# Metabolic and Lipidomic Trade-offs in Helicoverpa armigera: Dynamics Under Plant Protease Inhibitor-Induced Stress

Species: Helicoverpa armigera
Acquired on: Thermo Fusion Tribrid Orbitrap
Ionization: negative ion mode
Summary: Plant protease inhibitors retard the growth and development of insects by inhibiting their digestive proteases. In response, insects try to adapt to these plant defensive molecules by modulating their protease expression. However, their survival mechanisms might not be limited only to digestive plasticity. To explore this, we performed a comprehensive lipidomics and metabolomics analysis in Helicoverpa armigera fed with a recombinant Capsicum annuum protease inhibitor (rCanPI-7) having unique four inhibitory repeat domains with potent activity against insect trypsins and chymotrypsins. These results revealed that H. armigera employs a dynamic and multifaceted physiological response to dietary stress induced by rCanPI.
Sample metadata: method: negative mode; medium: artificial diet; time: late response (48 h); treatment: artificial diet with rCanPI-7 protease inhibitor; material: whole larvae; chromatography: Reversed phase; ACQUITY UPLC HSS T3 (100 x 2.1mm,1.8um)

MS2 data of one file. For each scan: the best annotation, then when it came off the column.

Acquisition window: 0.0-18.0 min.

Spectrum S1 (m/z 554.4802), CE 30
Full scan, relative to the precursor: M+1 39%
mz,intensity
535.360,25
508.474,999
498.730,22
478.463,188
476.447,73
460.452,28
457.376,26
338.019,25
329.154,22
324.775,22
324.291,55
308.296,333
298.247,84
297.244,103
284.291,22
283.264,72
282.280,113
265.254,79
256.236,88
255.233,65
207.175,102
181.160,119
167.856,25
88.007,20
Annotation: Composition C33H64NO5-; not identified further. RT = 10.87 min.
Peak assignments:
181.160 C12H21O-
207.175 C14H23O-
255.233 C16H31O2-
265.254 C18H33O-
282.280 C18H36NO-
283.264 C18H35O2-
297.244 C18H33O3-
308.296 C20H38NO-
324.291 C20H38NO2-
476.447 C31H58NO2- (C2H6O3 lost)
478.463 C31H60NO2- (C2H4O3 lost)
508.474 C32H62NO3- (CH2O2 lost)

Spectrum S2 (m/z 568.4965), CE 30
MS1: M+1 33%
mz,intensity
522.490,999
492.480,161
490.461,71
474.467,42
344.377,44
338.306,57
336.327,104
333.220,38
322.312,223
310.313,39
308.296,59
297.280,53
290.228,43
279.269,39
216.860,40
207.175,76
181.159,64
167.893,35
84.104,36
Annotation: Composition C34H66NO5-; not identified further. Likely class: Sphingolipids. RT = 11.14 min.
Peak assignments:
181.159 C12H21O-
207.175 C14H23O-
297.280 C19H37O2-
308.296 C20H38NO-
322.312 C21H40NO-
336.327 C22H42NO-
338.306 C21H40NO2-
474.467 C32H60NO- (C2H6O4 lost)
490.461 C32H60NO2- (C2H6O3 lost)
492.480 C32H62NO2- (C2H4O3 lost)
522.490 C33H64NO3- (CH2O2 lost)

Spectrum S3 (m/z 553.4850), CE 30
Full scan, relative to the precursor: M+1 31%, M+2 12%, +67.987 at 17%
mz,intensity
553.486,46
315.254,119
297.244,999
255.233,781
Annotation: Composition C34H65O5-; not identified further. Likely class: Fatty Acyls. RT = 10.68 min.
Peak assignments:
255.233 C16H31O2-
297.244 C18H33O3-
315.254 C18H35O4-
553.486 C34H65O5- precursor

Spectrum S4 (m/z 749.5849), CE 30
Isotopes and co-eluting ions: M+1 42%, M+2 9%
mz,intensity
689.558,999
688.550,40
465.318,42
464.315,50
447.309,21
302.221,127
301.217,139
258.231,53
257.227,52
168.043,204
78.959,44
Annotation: Level 3: SM 34:0;O2 | C39H81N2O6P | [M+HCOO]-. RT = 11.39 min.
Peak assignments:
78.959 O3P-
168.043 C4H11NO4P-
257.227 C19H29-
301.217 C20H29O2-
464.315 C23H47NO6P-
689.558 C38H78N2O6P- (C2H4O2 lost)

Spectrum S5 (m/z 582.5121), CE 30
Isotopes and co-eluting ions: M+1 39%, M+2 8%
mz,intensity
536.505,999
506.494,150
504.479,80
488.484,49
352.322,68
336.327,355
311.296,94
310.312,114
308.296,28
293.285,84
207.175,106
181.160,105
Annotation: Composition C35H68NO5-; not identified further. Likely class: Sphingolipids. RT = 11.47 min.
Peak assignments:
181.160 C12H21O-
207.175 C14H23O-
293.285 C20H37O-
310.312 C20H40NO-
311.296 C20H39O2-
336.327 C22H42NO-
352.322 C22H42NO2-
488.484 C33H62NO- (C2H6O4 lost)
504.479 C33H62NO2- (C2H6O3 lost)
506.494 C33H64NO2- (C2H4O3 lost)
536.505 C34H66NO3- (CH2O2 lost)

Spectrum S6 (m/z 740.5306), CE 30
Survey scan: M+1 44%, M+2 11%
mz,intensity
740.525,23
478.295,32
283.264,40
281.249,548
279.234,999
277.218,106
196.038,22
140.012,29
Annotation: Ion C41H75NO8P-, likely [M-H]- of C41H76NO8P; structure open. RT = 11.10 min.
Peak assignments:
277.218 C18H29O2-
279.234 C18H31O2-
281.249 C18H33O2-
283.264 C18H35O2-
740.525 C41H75NO8P- precursor

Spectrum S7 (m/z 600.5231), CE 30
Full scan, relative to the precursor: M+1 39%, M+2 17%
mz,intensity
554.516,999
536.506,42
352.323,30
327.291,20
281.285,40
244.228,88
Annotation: Composition C35H70NO6-; not identified further. RT = 11.48 min.
Peak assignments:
244.228 C14H30NO2-
281.285 C19H37O-
536.506 C34H66NO3- (CH2O2 + H2O lost)
554.516 C34H68NO4- (CH2O2 lost)

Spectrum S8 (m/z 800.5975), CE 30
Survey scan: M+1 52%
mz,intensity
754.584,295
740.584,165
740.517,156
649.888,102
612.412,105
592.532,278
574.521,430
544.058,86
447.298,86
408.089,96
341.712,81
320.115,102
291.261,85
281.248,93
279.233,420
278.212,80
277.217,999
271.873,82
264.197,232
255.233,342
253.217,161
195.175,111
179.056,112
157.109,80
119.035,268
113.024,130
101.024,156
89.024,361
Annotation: Ion C44H82NO11-, likely [M+HCOO]- of C43H81NO9; structure open. Likely class: Sphingolipids. RT = 11.36 min.
Peak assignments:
89.024 C3H5O3-
101.024 C4H5O3-
113.024 C5H5O3-
119.035 C4H7O4-
179.056 C6H11O6-
195.175 C13H23O-
253.217 C16H29O2-
255.233 C16H31O2-
264.197 C16H26NO2-
277.217 C18H29O2-
278.212 C17H28NO2-
279.233 C18H31O2-
281.248 C18H33O2-
320.115 C16H18NO6-
447.298 C23H43O8-
574.521 C37H68NO3-
592.532 C37H70NO4-
612.412 C33H58NO9- (C11H24O2 lost)
754.584 C43H80NO9- (CH2O2 lost)

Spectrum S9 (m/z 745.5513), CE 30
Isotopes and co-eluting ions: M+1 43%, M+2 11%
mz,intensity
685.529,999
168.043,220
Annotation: Lipid SM 34:2;O2 (C39H77N2O6P, [M+HCOO]-); chains and positions are not fixed. RT = 10.66 min.
Peak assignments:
168.043 C4H11NO4P-
685.529 C38H74N2O6P- (C2H4O2 lost)

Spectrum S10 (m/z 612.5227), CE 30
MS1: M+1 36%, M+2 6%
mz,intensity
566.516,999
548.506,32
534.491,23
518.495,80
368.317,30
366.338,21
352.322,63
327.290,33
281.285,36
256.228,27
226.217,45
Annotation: Composition C36H70NO6-; not identified further. RT = 11.51 min.
Peak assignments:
226.217 C14H28NO-
352.322 C22H42NO2-
518.495 C34H64NO2- (C2H6O4 lost)
566.516 C35H68NO4- (CH2O2 lost)

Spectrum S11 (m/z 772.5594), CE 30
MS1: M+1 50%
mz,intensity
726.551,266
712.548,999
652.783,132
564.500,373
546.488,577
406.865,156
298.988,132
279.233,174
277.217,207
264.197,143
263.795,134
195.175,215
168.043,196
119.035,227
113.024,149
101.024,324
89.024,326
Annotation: Lipid HexCer 35:2;O3 (C41H77NO9, [M+HCOO]-); chains and positions are not fixed. RT = 10.62 min.
Peak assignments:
89.024 C3H5O3-
101.024 C4H5O3-
113.024 C5H5O3-
119.035 C4H7O4-
168.043 C8H8O4-•
195.175 C13H23O-
264.197 C16H26NO2-
277.217 C18H29O2-
279.233 C18H31O2-
546.488 C35H64NO3-
564.500 C35H66NO4-
712.548 C41H76O9-•
726.551 C41H76NO9- (CH2O2 lost)

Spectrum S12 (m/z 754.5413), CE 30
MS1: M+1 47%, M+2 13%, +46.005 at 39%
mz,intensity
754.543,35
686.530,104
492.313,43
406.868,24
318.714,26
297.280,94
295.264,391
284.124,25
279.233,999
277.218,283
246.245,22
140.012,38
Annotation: [M-H]- of PE 18:2_19:1, C42H78NO8P (rule-based lipid annotation). RT = 11.33 min.
Peak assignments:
277.218 C18H29O2-
279.233 C18H31O2-
295.264 C19H35O2-
297.280 C19H37O2-
492.313 C24H47NO7P-
754.543 C42H77NO8P- precursor

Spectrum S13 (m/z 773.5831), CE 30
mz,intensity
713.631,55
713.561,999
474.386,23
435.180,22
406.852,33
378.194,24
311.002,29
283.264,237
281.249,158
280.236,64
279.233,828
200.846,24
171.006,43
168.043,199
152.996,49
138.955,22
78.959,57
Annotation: Ion C42H82N2O8P-, likely [M+HCOO]- of C41H81N2O6P; structure open. RT = 11.03 min.
Peak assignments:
78.959 O3P-
152.996 C3H6O5P-
168.043 C4H11NO4P-
171.006 C3H8O6P-
279.233 C18H31O2-
281.249 C18H33O2-
283.264 C18H35O2-
713.561 C40H78N2O6P- (C2H4O2 lost)

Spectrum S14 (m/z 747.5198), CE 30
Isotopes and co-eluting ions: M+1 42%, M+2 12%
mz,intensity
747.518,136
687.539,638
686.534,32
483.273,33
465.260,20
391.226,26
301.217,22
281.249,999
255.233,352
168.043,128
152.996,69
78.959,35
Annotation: phosphatidylglycerol (or its isomer BMP); PG 16:0_18:1; C40H77O10P; [M-H]-. Chain lengths come from the fragments; sn-positions and double-bond positions are open. RT = 10.79 min.
Peak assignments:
152.996 C3H6O5P-
168.043 C8H8O4-•
255.233 C16H31O2-
281.249 C18H33O2-
747.518 C40H76O10P- precursor

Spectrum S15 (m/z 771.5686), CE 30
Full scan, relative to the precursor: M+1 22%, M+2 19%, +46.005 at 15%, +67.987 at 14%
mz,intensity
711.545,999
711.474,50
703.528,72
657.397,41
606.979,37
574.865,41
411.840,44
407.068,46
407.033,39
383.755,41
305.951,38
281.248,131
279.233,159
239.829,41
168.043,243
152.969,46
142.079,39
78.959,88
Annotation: Level 3: SM 36:3;O2 | C41H79N2O6P | [M+HCOO]-. Only the total of carbons and double bonds is known. RT = 10.80 min.
Peak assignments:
78.959 O3P-
168.043 C4H11NO4P-
279.233 C18H31O2-
281.248 C18H33O2-
711.545 C40H76N2O6P- (C2H4O2 lost)

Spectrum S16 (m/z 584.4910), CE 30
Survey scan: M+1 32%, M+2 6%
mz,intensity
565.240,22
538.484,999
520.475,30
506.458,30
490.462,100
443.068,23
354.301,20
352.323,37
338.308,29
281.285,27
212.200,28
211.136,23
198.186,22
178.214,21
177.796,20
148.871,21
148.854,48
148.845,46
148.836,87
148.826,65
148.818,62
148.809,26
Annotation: Composition C34H66NO6-; not identified further. RT = 10.83 min.
Peak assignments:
490.462 C32H60NO2- (C2H6O4 lost)
538.484 C33H64NO4- (CH2O2 lost)

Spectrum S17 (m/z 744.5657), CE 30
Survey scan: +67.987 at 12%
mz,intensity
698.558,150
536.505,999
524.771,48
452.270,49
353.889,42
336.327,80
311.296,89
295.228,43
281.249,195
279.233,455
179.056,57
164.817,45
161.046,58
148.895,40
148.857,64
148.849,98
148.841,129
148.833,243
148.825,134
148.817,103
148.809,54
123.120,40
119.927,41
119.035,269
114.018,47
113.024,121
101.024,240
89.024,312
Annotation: Composition C41H78NO10-; not identified further. RT = 10.80 min.
Peak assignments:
89.024 C3H5O3-
101.024 C4H5O3-
113.024 C5H5O3-
119.035 C4H7O4-
161.046 C6H9O5-
179.056 C6H11O6-
279.233 C18H31O2-
281.249 C18H33O2-
295.228 C18H31O3-
311.296 C20H39O2-
336.327 C22H42NO-
536.505 C34H66NO3-
698.558 C40H76NO8- (CH2O2 lost)

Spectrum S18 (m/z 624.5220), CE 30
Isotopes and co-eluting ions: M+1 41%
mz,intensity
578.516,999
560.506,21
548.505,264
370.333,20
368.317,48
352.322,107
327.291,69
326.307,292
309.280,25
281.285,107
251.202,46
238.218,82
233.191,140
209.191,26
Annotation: Composition C37H70NO6-; not identified further. RT = 11.44 min.
Peak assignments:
233.191 C16H25O-
238.218 C15H28NO-
251.202 C16H27O2-
281.285 C19H37O-
326.307 C20H40NO2-
327.291 C20H39O3-
352.322 C22H42NO2-
368.317 C22H42NO3-
548.505 C35H66NO3- (C2H4O3 lost)
578.516 C36H68NO4- (CH2O2 lost)

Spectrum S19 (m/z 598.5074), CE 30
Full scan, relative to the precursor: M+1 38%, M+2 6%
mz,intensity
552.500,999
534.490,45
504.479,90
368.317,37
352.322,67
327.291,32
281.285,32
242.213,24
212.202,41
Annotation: Composition C35H68NO6-; not identified further. RT = 11.15 min.
Peak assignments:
212.202 C13H26NO-
352.322 C22H42NO2-
504.479 C33H62NO2- (C2H6O4 lost)
534.490 C34H64NO3- (CH2O2 + H2O lost)
552.500 C34H66NO4- (CH2O2 lost)

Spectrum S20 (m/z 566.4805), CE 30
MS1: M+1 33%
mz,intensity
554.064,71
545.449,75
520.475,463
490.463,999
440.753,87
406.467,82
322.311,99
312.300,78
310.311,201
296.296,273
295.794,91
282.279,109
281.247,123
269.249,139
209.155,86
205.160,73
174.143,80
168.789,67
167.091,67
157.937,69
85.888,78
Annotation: Tentative composition C34H64NO5-. RT = 10.80 min.
Peak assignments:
167.091 C6H15O5-
205.160 C14H21O-
209.155 C13H21O2-
269.249 C17H33O2-
281.247 C18H33O2-
282.279 C18H36NO-
296.296 C19H38NO-
310.311 C20H40NO-
322.311 C21H40NO-
490.463 C32H60NO2- (C2H4O3 lost)
520.475 C33H62NO3- (CH2O2 lost)
